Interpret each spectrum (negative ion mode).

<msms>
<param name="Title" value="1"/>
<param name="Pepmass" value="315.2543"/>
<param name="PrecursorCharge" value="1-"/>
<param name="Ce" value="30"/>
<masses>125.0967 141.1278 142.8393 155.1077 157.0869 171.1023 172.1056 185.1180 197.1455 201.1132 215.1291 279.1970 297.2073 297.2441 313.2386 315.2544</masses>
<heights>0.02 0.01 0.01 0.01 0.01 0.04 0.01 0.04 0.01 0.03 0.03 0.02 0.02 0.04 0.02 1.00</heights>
<ann>"C8H13O- (C10H22O3 lost)" "C9H17O- (C9H18O3 lost)" "" "C9H15O2- (C9H20O2 lost)" "C8H13O3- (C10H22O lost)" "C9H15O3- (C9H20O lost)" "" "C10H17O3- (C8H18O lost)" "" "C10H17O4- (C8H18 lost)" "C11H19O4- (C7H16 lost)" "" "" "C18H33O3- (H2O lost)" "" "C18H35O4- precursor"</ann>
</msms>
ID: Composition C18H35O4-; not identified further. RT 1.1 min.

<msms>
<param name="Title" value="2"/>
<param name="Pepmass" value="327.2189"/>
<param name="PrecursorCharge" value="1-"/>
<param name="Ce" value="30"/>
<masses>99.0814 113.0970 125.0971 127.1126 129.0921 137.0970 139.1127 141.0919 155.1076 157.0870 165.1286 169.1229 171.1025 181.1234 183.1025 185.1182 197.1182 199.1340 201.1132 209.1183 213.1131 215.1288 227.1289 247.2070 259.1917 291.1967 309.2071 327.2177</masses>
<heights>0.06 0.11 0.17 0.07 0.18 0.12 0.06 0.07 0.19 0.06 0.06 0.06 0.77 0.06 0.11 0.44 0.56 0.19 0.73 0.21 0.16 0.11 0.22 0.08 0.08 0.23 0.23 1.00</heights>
<ann>"C6H11O-" "C7H13O-" "C8H13O-" "C8H15O-" "C7H13O2- (C11H18O3 lost)" "C9H13O- (C9H18O4 lost)" "C9H15O- (C9H16O4 lost)" "C8H13O2- (C10H18O3 lost)" "C9H15O2- (C9H16O3 lost)" "C8H13O3- (C10H18O2 lost)" "C11H17O- (C7H14O4 lost)" "C10H17O2- (C8H14O3 lost)" "C9H15O3- (C9H16O2 lost)" "C11H17O2- (C7H14O3 lost)" "C10H15O3- (C8H16O2 lost)" "C10H17O3- (C8H14O2 lost)" "C11H17O3- (C7H14O2 lost)" "C11H19O3- (C7H12O2 lost)" "C10H17O4- (C8H14O lost)" "C12H17O3- (C6H14O2 lost)" "C11H17O4- (C7H14O lost)" "C11H19O4- (C7H12O lost)" "C12H19O4- (C6H12O lost)" "C17H27O- (CH4O4 lost)" "C14H27O4- (C4H4O lost)" "C18H27O3- (2 H2O lost)" "C18H29O4- (H2O lost)" "C18H31O5- precursor"</ann>
</msms>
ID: Composition C18H31O5-; not identified further. RT 1.1 min.

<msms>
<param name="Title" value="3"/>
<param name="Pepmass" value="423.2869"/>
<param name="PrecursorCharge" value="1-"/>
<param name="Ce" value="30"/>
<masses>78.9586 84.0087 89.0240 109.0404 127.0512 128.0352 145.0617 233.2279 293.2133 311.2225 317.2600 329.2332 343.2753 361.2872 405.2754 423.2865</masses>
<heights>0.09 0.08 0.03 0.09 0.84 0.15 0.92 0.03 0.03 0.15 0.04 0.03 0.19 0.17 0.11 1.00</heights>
<ann>"" "C3H2NO2-" "" "C5H5N2O-" "C5H7N2O2-" "C5H6NO3-" "C5H9N2O3-" "" "" "C18H31O4- (C5H8N2O lost)" "C20H33N2O- (C3H6O4 lost)" "" "C22H35N2O- (CH4O4 lost)" "C22H37N2O2- (CH2O3 lost)" "C23H37N2O4- (H2O lost)" "C23H39N2O5- precursor"</ann>
</msms>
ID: Ion C23H39N2O5-, likely [M-H]- of C23H40N2O5; structure open. Class: Carboxylic acids and derivatives. RT 1.1 min.

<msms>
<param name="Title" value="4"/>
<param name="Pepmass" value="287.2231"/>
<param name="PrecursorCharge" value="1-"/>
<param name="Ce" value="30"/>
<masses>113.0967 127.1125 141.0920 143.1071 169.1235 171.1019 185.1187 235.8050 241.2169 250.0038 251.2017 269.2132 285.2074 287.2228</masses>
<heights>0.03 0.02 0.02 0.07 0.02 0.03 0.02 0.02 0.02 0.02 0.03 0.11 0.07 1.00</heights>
<ann>"C7H13O- (C9H18O3 lost)" "C8H15O- (C8H16O3 lost)" "C8H13O2- (C8H18O2 lost)" "C8H15O2- (C8H16O2 lost)" "C10H17O2- (C6H14O2 lost)" "C9H15O3- (C7H16O lost)" "C10H17O3- (C6H14O lost)" "" "C15H29O2- (CH2O2 lost)" "" "C16H27O2- (2 H2O lost)" "C16H29O3- (H2O lost)" "" "C16H31O4- precursor"</ann>
</msms>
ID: Composition C16H31O4-; not identified further. Class: Fatty Acyls. RT 1.2 min.

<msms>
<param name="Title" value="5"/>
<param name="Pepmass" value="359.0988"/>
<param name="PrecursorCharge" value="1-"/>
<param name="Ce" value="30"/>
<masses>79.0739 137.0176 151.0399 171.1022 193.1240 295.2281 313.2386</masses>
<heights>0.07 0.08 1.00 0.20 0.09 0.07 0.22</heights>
<ann>"" "" "C8H7O3-" "C9H15O3- (C6H4O7 lost)" "C12H17O2- (C3H2O8 lost)" "" ""</ann>
</msms>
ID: Ion C15H19O10-, likely [M+HCOO]- of C14H18O8; structure open. RT 1.2 min.

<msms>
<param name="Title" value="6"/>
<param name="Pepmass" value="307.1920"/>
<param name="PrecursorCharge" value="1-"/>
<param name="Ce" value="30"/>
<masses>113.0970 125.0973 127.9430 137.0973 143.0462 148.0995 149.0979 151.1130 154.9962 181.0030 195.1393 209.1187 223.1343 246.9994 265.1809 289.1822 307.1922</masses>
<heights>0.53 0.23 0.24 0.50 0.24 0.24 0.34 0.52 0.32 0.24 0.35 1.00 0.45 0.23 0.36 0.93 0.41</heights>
<ann>"C7H13O- (C11H14O3 lost)" "C8H13O- (C10H14O3 lost)" "" "C9H13O- (C9H14O3 lost)" "" "" "C10H13O- (C8H14O3 lost)" "C10H15O- (C8H12O3 lost)" "" "" "C12H19O2- (C6H8O2 lost)" "C12H17O3- (C6H10O lost)" "C13H19O3- (C5H8O lost)" "" "C16H25O3- (C2H2O lost)" "C18H25O3- (H2O lost)" "C18H27O4- precursor"</ann>
</msms>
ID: Composition C18H27O4-; not identified further. RT 1.2 min.

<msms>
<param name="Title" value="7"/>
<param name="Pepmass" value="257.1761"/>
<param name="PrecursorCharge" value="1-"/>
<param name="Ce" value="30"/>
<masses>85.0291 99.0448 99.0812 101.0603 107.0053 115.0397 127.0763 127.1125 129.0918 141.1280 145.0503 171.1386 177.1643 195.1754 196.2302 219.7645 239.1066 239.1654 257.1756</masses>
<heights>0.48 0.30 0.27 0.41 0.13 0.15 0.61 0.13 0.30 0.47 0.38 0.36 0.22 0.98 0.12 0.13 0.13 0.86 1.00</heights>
<ann>"C4H5O2- (C10H20O2 lost)" "C5H7O2- (C9H18O2 lost)" "C6H11O- (C8H14O3 lost)" "C5H9O2- (C9H16O2 lost)" "" "C5H7O3- (C9H18O lost)" "C7H11O2- (C7H14O2 lost)" "C8H15O- (C6H10O3 lost)" "C7H13O2- (C7H12O2 lost)" "C9H17O- (C5H8O3 lost)" "C6H9O4- (C8H16 lost)" "C10H19O2- (C4H6O2 lost)" "C13H21- (CH4O4 lost)" "C13H23O- (CH2O3 lost)" "" "" "" "C14H23O3- (H2O lost)" "C14H25O4- precursor"</ann>
</msms>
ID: Composition C14H25O4-; not identified further. RT 1.2 min.

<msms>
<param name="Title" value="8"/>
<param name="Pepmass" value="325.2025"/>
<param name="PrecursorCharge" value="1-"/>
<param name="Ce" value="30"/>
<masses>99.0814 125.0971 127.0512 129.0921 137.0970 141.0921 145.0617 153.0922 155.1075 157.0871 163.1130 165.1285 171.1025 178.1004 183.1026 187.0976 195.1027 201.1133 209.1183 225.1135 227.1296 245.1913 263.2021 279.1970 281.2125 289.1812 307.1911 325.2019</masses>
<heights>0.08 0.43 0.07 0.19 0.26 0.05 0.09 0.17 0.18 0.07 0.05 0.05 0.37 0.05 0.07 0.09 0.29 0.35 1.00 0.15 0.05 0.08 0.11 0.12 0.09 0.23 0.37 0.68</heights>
<ann>"C6H11O-" "C8H13O-" "" "C7H13O2- (C11H16O3 lost)" "C9H13O- (C9H16O4 lost)" "C8H13O2- (C10H16O3 lost)" "" "C9H13O2- (C9H16O3 lost)" "C9H15O2- (C9H14O3 lost)" "C8H13O3- (C10H16O2 lost)" "C11H15O- (C7H14O4 lost)" "C11H17O- (C7H12O4 lost)" "C9H15O3- (C9H14O2 lost)" "" "C10H15O3- (C8H14O2 lost)" "C9H15O4- (C9H14O lost)" "C11H15O3- (C7H14O2 lost)" "C10H17O4- (C8H12O lost)" "C12H17O3- (C6H12O2 lost)" "C12H17O4- (C6H12O lost)" "C12H19O4- (C6H10O lost)" "C17H25O- (CH4O4 lost)" "C17H27O2- (CH2O3 lost)" "C17H27O3- (CH2O2 lost)" "C17H29O3- (CO2 lost)" "C18H25O3- (2 H2O lost)" "C18H27O4- (H2O lost)" "C18H29O5- precursor"</ann>
</msms>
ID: Composition C18H29O5-; not identified further. RT 1.2 min.

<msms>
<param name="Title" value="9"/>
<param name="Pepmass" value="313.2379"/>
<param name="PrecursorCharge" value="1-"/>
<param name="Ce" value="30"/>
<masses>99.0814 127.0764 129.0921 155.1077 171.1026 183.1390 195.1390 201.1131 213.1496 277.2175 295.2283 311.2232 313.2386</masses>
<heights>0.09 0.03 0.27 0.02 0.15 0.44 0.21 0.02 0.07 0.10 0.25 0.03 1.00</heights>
<ann>"C6H11O-" "C7H11O2- (C11H22O2 lost)" "C7H13O2- (C11H20O2 lost)" "" "C9H15O3- (C9H18O lost)" "C11H19O2- (C7H14O2 lost)" "C12H19O2- (C6H14O2 lost)" "C10H17O4- (C8H16 lost)" "C12H21O3- (C6H12O lost)" "C18H29O2- (2 H2O lost)" "C18H31O3- (H2O lost)" "" "C18H33O4- precursor"</ann>
</msms>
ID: Composition C18H33O4-; not identified further. Class: Fatty Acyls. Possibly formed in the source. RT 1.2 min.

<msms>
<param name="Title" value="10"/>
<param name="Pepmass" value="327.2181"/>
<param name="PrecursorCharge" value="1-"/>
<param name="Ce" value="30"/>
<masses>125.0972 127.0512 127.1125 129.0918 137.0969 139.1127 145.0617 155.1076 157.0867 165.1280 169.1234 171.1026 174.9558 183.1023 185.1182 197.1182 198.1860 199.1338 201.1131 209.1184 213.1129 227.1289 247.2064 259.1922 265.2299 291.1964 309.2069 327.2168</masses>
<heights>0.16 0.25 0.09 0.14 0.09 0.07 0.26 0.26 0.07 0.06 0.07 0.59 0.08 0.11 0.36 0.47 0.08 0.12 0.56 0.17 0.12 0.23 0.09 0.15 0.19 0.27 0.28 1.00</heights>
<ann>"C8H13O-" "" "C8H15O-" "C7H13O2- (C11H18O3 lost)" "C9H13O- (C9H18O4 lost)" "C9H15O- (C9H16O4 lost)" "" "C9H15O2- (C9H16O3 lost)" "C8H13O3- (C10H18O2 lost)" "C11H17O- (C7H14O4 lost)" "C10H17O2- (C8H14O3 lost)" "C9H15O3- (C9H16O2 lost)" "" "C10H15O3- (C8H16O2 lost)" "C10H17O3- (C8H14O2 lost)" "C11H17O3- (C7H14O2 lost)" "" "C11H19O3- (C7H12O2 lost)" "C10H17O4- (C8H14O lost)" "C12H17O3- (C6H14O2 lost)" "C11H17O4- (C7H14O lost)" "C12H19O4- (C6H12O lost)" "C17H27O- (CH4O4 lost)" "C14H27O4- (C4H4O lost)" "" "C18H27O3- (2 H2O lost)" "C18H29O4- (H2O lost)" "C18H31O5- precursor"</ann>
</msms>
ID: Composition C18H31O5-; not identified further. RT 1.2 min.

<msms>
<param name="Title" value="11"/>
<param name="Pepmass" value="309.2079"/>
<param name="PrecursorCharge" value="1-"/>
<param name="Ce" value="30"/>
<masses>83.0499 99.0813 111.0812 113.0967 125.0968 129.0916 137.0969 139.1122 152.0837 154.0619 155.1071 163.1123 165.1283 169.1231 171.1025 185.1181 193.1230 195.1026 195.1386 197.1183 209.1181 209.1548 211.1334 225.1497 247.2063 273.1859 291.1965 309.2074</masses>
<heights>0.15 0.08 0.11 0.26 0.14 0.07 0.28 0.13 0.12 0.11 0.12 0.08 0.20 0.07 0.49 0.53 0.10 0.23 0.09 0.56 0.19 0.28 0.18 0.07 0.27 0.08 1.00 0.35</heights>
<ann>"C5H7O-" "C6H11O-" "C7H11O- (C11H18O3 lost)" "C7H13O- (C11H16O3 lost)" "C8H13O- (C10H16O3 lost)" "C7H13O2- (C11H16O2 lost)" "C9H13O- (C9H16O3 lost)" "C9H15O- (C9H14O3 lost)" "C9H12O2-•" "" "C9H15O2- (C9H14O2 lost)" "C11H15O- (C7H14O3 lost)" "C11H17O- (C7H12O3 lost)" "C10H17O2- (C8H12O2 lost)" "C9H15O3- (C9H14O lost)" "C10H17O3- (C8H12O lost)" "C12H17O2- (C6H12O2 lost)" "C11H15O3- (C7H14O lost)" "C12H19O2- (C6H10O2 lost)" "C11H17O3- (C7H12O lost)" "C12H17O3- (C6H12O lost)" "C13H21O2- (C5H8O2 lost)" "C12H19O3- (C6H10O lost)" "C13H21O3- (C5H8O lost)" "C17H27O- (CH2O3 lost)" "C18H25O2- (2 H2O lost)" "C18H27O3- (H2O lost)" "C18H29O4- precursor"</ann>
</msms>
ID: Composition C18H29O4-; not identified further. RT 1.2 min.

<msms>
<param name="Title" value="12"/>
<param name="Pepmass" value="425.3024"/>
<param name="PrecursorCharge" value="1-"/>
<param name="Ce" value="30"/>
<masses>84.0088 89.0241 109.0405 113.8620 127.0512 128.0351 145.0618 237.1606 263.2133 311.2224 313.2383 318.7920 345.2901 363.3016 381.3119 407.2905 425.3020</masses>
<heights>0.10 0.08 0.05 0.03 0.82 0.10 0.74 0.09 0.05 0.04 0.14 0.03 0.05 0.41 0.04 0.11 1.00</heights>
<ann>"C3H2NO2-" "C3H5O3-" "C5H5N2O-" "" "C5H7N2O2-" "C5H6NO3-" "C5H9N2O3-" "C13H21N2O2- (C10H20O3 lost)" "C16H27N2O- (C7H14O4 lost)" "C18H31O4- (C5H10N2O lost)" "C18H33O4- (C5H8N2O lost)" "" "C22H37N2O- (CH4O4 lost)" "C22H39N2O2- (CH2O3 lost)" "C22H41N2O3- (CO2 lost)" "C23H39N2O4- (H2O lost)" "C23H41N2O5- precursor"</ann>
</msms>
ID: Ion C23H41N2O5-, likely [M-H]- of C23H42N2O5; structure open. RT 1.2 min.
Chance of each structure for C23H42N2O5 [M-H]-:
- CCCCCCCCC1OC1CCCCCCCC(=O)NC(CCC(N)=O)C(=O)O (in silico): 0.05
- not listed: 0.95

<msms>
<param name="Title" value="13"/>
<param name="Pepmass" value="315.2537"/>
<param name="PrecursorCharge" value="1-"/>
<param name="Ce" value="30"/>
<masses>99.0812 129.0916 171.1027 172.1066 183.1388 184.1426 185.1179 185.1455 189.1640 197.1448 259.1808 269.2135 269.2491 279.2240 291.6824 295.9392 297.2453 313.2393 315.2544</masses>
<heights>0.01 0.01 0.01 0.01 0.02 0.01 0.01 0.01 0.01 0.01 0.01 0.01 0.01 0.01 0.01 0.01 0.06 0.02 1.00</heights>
<ann>"C6H11O-" "C7H13O2- (C11H22O2 lost)" "C9H15O3- (C9H20O lost)" "" "C11H19O2- (C7H16O2 lost)" "" "C10H17O3- (C8H18O lost)" "" "" "" "" "C16H29O3- (C2H6O lost)" "C17H33O2- (CH2O2 lost)" "" "" "" "C18H33O3- (H2O lost)" "" "C18H35O4- precursor"</ann>
</msms>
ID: Composition C18H35O4-; not identified further. Class: Fatty Acyls. RT 1.2 min.

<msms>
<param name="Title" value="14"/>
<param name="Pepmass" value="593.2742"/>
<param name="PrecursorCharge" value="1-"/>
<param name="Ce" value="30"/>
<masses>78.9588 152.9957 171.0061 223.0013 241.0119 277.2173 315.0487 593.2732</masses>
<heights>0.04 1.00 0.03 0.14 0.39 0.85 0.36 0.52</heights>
<ann>"O3P-" "C3H6O5P-" "" "C6H8O7P-" "C6H10O8P-" "C18H29O2-" "C9H16O10P-" "C27H46O12P- precursor"</ann>
</msms>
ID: Level 3: LPI 18:3 | C27H47O12P | [M-H]-. Double-bond position and branching are not determined. RT 1.2 min.

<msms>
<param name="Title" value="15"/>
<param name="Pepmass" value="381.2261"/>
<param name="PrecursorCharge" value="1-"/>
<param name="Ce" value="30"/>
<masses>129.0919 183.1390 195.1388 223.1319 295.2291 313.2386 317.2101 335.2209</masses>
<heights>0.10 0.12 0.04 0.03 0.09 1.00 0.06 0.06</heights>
<ann>"C7H13O2-" "C11H19O2- (C8H15NaO4 lost)" "C12H19O2- (C7H15NaO4 lost)" "" "C18H31O3- (CH3NaO3 lost)" "C18H33O4- (CHNaO2 lost)" "C18H30NaO3- (CH2O2 + H2O lost)" "C18H32NaO4- (CH2O2 lost)"</ann>
</msms>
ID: Composition C19H34NaO6-; not identified further. Class: Fatty Acyls. This ion alone may not settle the call. RT 1.2 min.

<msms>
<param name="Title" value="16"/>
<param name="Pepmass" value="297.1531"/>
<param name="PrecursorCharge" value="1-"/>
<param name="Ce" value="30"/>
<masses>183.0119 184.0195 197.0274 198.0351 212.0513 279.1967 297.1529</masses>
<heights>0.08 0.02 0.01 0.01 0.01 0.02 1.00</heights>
<ann>"C8H7O3S- (C8H18 lost)" "C8H8O3S-•" "C9H9O3S- (C7H16 lost)" "" "" "" "C16H25O3S- precursor"</ann>
</msms>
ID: Ion C16H25O3S-, likely [M-H]- of C16H26O3S; structure open. Class: Benzene and substituted derivatives. RT 1.3 min.
Chance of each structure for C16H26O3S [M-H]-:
- 4-decan-3-ylbenzenesulfonic acid, CCCCCCCC(CC)c1ccc(S(=O)(=O)O)cc1: 0.18
- 4-decan-2-ylbenzenesulfonic acid, CCCCCCCCC(C)c1ccc(S(=O)(=O)O)cc1: 0.07
- 4-decylbenzenesulfonic acid, CCCCCCCCCCc1ccc(S(=O)(=O)O)cc1: 0.05
- 4-decan-5-ylbenzenesulfonic acid, CCCCCC(CCCC)c1ccc(S(=O)(=O)O)cc1: 0.04
- C10-LAS, CCCCCCC(CCC)c1ccc(S(=O)(=O)O)cc1: 0.04
- not listed: 0.62

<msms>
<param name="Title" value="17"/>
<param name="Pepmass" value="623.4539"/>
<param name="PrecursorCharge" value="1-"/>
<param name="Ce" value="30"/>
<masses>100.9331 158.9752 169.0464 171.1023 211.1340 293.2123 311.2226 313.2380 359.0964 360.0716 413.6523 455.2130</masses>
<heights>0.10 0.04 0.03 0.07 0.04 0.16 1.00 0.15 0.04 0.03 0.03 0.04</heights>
<ann>"" "" "" "C9H15O3-" "C12H19O3-" "C18H29O3-" "C18H31O4-" "C18H33O4-" "" "" "" ""</ann>
</msms>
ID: Composition C36H63O8-; not identified further. This ion alone may not settle the call. RT 1.3 min.

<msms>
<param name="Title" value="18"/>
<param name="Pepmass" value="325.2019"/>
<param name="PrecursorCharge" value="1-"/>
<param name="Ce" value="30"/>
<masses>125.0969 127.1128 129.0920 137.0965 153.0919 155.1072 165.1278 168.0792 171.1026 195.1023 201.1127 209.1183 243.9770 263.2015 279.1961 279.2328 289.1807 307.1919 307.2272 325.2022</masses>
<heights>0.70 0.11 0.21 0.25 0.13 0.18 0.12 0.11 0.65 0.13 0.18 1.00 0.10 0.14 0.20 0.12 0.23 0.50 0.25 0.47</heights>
<ann>"C8H13O-" "C8H15O- (C10H14O4 lost)" "C7H13O2- (C11H16O3 lost)" "C9H13O- (C9H16O4 lost)" "C9H13O2- (C9H16O3 lost)" "C9H15O2- (C9H14O3 lost)" "C11H17O- (C7H12O4 lost)" "C9H12O3-•" "C9H15O3- (C9H14O2 lost)" "C11H15O3- (C7H14O2 lost)" "C10H17O4- (C8H12O lost)" "C12H17O3- (C6H12O2 lost)" "" "C17H27O2- (CH2O3 lost)" "C17H27O3- (CH2O2 lost)" "" "C18H25O3- (2 H2O lost)" "C18H27O4- (H2O lost)" "" "C18H29O5- precursor"</ann>
</msms>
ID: Composition C18H29O5-; not identified further. RT 1.3 min.

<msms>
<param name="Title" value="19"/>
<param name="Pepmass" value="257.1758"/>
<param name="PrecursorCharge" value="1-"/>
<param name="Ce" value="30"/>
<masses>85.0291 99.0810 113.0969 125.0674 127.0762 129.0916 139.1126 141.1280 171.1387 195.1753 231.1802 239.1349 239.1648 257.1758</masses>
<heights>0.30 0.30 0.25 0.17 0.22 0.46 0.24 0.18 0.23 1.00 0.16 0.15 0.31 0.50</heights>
<ann>"C4H5O2- (C10H20O2 lost)" "C6H11O- (C8H14O3 lost)" "C7H13O- (C7H12O3 lost)" "" "C7H11O2- (C7H14O2 lost)" "C7H13O2- (C7H12O2 lost)" "C9H15O- (C5H10O3 lost)" "C9H17O- (C5H8O3 lost)" "C10H19O2- (C4H6O2 lost)" "C13H23O- (CH2O3 lost)" "" "" "C14H23O3- (H2O lost)" "C14H25O4- precursor"</ann>
</msms>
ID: Composition C14H25O4-; not identified further. RT 1.3 min.

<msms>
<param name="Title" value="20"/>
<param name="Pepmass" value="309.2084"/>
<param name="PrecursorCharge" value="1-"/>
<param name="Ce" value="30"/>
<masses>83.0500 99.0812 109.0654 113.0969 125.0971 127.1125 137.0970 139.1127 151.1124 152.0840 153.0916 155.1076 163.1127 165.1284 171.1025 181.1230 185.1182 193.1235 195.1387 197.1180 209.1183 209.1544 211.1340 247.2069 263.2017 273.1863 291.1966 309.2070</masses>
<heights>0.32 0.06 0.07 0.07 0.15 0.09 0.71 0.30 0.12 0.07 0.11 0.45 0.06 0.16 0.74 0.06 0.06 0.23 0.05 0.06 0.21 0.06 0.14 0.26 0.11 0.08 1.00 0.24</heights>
<ann>"C5H7O-" "C6H11O-" "C7H9O-" "C7H13O- (C11H16O3 lost)" "C8H13O- (C10H16O3 lost)" "C8H15O- (C10H14O3 lost)" "C9H13O- (C9H16O3 lost)" "C9H15O- (C9H14O3 lost)" "C10H15O- (C8H14O3 lost)" "" "C9H13O2- (C9H16O2 lost)" "C9H15O2- (C9H14O2 lost)" "C11H15O- (C7H14O3 lost)" "C11H17O- (C7H12O3 lost)" "C9H15O3- (C9H14O lost)" "C11H17O2- (C7H12O2 lost)" "C10H17O3- (C8H12O lost)" "C12H17O2- (C6H12O2 lost)" "C12H19O2- (C6H10O2 lost)" "C11H17O3- (C7H12O lost)" "C12H17O3- (C6H12O lost)" "C13H21O2- (C5H8O2 lost)" "C12H19O3- (C6H10O lost)" "C17H27O- (CH2O3 lost)" "C17H27O2- (CH2O2 lost)" "C18H25O2- (2 H2O lost)" "C18H27O3- (H2O lost)" "C18H29O4- precursor"</ann>
</msms>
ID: Composition C18H29O4-; not identified further. RT 1.3 min.

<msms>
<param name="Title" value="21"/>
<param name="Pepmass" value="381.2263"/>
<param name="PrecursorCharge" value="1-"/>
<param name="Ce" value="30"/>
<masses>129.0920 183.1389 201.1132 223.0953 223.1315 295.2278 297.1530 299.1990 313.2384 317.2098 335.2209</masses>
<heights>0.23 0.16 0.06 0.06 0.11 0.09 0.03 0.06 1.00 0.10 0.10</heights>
<ann>"C7H13O2-" "C11H19O2- (C8H15NaO4 lost)" "C10H17O4- (C9H17NaO2 lost)" "C10H16NaO4- (C9H18O2 lost)" "C11H20NaO3- (C8H14O3 lost)" "C18H31O3- (CH3NaO3 lost)" "" "" "C18H33O4- (CHNaO2 lost)" "C18H30NaO3- (CH2O2 + H2O lost)" "C18H32NaO4- (CH2O2 lost)"</ann>
</msms>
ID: Composition C19H34NaO6-; not identified further. Class: Fatty Acyls. This ion alone may not settle the call. RT 1.3 min.

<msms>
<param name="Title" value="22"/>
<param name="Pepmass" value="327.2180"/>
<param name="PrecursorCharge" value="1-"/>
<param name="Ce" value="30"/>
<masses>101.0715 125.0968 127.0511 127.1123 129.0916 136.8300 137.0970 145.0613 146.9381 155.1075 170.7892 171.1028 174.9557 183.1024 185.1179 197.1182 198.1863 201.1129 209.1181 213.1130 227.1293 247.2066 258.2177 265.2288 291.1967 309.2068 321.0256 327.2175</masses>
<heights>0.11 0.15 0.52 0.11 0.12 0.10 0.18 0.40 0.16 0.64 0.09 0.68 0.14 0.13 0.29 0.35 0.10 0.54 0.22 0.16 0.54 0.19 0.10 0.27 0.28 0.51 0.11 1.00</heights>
<ann>"" "C8H13O-" "" "C8H15O-" "C7H13O2- (C11H18O3 lost)" "" "C9H13O- (C9H18O4 lost)" "" "" "C9H15O2- (C9H16O3 lost)" "" "C9H15O3- (C9H16O2 lost)" "" "C10H15O3- (C8H16O2 lost)" "C10H17O3- (C8H14O2 lost)" "C11H17O3- (C7H14O2 lost)" "" "C10H17O4- (C8H14O lost)" "C12H17O3- (C6H14O2 lost)" "C11H17O4- (C7H14O lost)" "C12H19O4- (C6H12O lost)" "C17H27O- (CH4O4 lost)" "" "" "C18H27O3- (2 H2O lost)" "C18H29O4- (H2O lost)" "" "C18H31O5- precursor"</ann>
</msms>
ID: Ion C18H31O5-, likely [M-H]- of C18H32O5; structure open. RT 1.3 min.

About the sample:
Source: Helicoverpa armigera
MS platform: Thermo Fusion Tribrid Orbitrap
This injection: material: whole larvae; medium: artificial diet; time: late response (48 h); method: negative mode; treatment: artificial diet (control); chromatography: Reversed phase; ACQUITY UPLC HSS T3 (100 x 2.1mm,1.8um)
Data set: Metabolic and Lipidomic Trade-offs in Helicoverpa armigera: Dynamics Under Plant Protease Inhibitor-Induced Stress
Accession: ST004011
